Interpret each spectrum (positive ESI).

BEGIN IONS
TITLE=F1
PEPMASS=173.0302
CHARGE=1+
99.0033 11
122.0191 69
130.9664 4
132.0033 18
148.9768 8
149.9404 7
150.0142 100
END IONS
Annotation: No confident match or formula. Elutes at 5.7 min.

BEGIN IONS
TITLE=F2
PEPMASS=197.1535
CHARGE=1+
57.0703 79 C4H9+
72.9370 6
83.0493 6 C5H7O+
95.0855 7 C7H11+
113.9635 12
114.9635 6
115.9641 6
141.0910 100 C8H13O2+ (loss of C4H8)
142.0951 6
197.1536 87 C12H21O2+ (precursor)
END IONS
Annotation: Ion C12H21O2+, likely [M+H]+ of C12H20O2; structure open. (p = 0.96). Elutes at 5.7 min.
Possible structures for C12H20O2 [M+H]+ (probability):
0.44 2-tert-butyl-5,5-dimethylcyclohexane-1,3-dione, CC1(C)CC(=O)C(C(C)(C)C)C(=O)C1
0.06 5,5-dimethyl-3-(2-methylpropoxy)cyclohex-2-en-1-one, CC(C)COC1=CC(=O)CC(C)(C)C1
0.50 something else

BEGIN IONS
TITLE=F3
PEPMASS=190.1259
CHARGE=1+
57.0702 17 C4H9+
78.0010 11 CH4NOS+
121.0285 6
134.0631 47 C5H12NOS+ (loss of C4H8)
190.1258 100 C9H20NOS+ (precursor)
END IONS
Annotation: Ion C9H20NOS+, likely [M+H]+ of C9H19NOS; structure open. (p = 0.96). Elutes at 6.1 min.

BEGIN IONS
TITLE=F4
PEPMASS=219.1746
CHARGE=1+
57.0704 26 C4H9+
82.9452 3
149.1321 3 C11H17+ (loss of C4H6O)
154.9417 6
163.1116 7 C11H15O+ (loss of C4H8)
172.9523 17
190.9624 4
203.1423 5 C14H19O+ (loss of CH4)
219.1742 100 C15H23O+ (precursor)
END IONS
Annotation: Ion C15H23O+, likely [M+H]+ of C15H22O; structure open. (p = 0.90). Elutes at 6.6 min.
Possible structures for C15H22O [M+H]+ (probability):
0.40 3,5-Di-tert-butylbenzaldehyde, CC(C)(C)c1cc(C=O)cc(C(C)(C)C)c1
0.60 something else

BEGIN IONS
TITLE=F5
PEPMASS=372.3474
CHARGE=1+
52.9184 5
53.0620 5
192.1421 6
225.1222 6
262.9941 6
283.2634 100 C18H35O2+ (loss of C4H11NO)
284.2679 11
372.3461 17 C22H46NO3+ (precursor)
END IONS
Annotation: Ion formula C22H46NO3+; adduct and structure open. (p = 0.90). Elutes at 7.0 min.

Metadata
Mass spectrometer: Q Exactive
Material: deoxycholic acid
Run type: standard
Method: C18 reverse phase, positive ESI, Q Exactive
Data set: ONR Primary Bile acids
Keywords: GNPS, Metabolomics, Bile acids
